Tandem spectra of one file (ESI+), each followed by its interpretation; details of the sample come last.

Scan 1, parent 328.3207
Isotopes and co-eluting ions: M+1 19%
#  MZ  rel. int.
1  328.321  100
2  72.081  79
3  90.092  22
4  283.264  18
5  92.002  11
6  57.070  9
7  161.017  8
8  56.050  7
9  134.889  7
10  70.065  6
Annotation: Peaks explained: 283.264 C18H35O2+, 90.092 C4H12NO+, 72.081 C4H10N+, 70.065 C4H8N+, 57.070 C4H9+, 56.050 C3H6N+. C20H42NO2+; most likely C20H41NO2 as [M+H]+. No structure assigned. RT = 17.3 min CE 53.
Chance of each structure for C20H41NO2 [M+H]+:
- 16% 2-(dimethylamino)ethyl hexadecanoate, CCCCCCCCCCCCCCCC(=O)OCCN(C)C
- 9% 1-(dimethylamino)ethyl hexadecanoate, CCCCCCCCCCCCCCCC(=O)OC(C)N(C)C
- 75% not listed

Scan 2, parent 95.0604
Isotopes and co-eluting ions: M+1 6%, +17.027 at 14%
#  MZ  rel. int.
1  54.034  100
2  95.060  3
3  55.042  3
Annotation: The ion is C5H7N2+. RT = 17.4 min CE 53.

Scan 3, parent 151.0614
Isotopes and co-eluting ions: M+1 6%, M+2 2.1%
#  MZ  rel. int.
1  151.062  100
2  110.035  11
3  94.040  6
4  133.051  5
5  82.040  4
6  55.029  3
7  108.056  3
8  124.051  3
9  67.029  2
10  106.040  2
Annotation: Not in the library, but it fragments like Hypoxanthine (O=c1[nH]cnc2[nH]cnc12) offset by +14.0157 = +CH2. Formula C6H6N4O, [M+H]+. The scaffold is a hypothesis. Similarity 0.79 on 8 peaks. RT = 17.4 min CE 53.

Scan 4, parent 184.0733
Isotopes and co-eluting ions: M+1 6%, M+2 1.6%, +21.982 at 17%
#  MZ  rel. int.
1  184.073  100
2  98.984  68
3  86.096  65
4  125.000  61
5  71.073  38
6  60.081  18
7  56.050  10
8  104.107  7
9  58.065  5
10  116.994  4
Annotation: Main product ions: 125.000 C2H6O4P+, 104.107 C5H14NO+, 98.984 H4O4P+, 86.096 C5H12N+, 60.081 C3H10N+, 56.050 C3H6N+. The ion is C5H15NO4P+. RT = 17.4 min CE 53.

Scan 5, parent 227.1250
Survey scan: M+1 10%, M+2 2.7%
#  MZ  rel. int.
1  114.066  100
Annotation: The ion is C8H15N6O2+. RT = 17.4 min CE 53.

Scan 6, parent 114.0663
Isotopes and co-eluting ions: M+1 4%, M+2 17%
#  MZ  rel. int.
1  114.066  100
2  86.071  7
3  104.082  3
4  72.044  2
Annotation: Fragments: 86.071 C3H8N3+, 72.044 C3H6NO+. The ion is C4H8N3O+. Possibly formed in the source. RT = 17.5 min CE 53.

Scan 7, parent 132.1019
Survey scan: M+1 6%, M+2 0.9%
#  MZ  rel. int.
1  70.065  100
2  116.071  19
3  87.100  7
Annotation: C6H14NO2+; most likely C6H13NO2 as [M+H]+. No structure assigned. RT = 17.5 min CE 53.
Chance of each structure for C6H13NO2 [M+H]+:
- 21% Leucine, CC(C)CC(N)C(=O)O
- 3% Isoleucine, CCC(C)C(N)C(=O)O
- 76% not listed

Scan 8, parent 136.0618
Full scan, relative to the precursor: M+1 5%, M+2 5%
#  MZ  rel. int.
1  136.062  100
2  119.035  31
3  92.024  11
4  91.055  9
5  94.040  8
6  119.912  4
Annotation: Fragments: 119.035 C5H3N4+, 92.024 C4H2N3+. The ion is C5H6N5+. RT = 17.5 min CE 53.

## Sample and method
Sample origin: Mus musculus
MS platform: Thermo Q Exactive Orbitrap
Preparation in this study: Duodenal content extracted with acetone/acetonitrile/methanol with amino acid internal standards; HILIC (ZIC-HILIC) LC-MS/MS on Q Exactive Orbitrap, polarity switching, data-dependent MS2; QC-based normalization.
Sample: time: 4 h after injection; material: duodenum intestinal content; treatment: vehicle (saline); chromatography: HILIC; Merck SeQuant ZIC-HILIC (150 x 2.1 mm, 5 µm); sample source: Intestinal content
Project: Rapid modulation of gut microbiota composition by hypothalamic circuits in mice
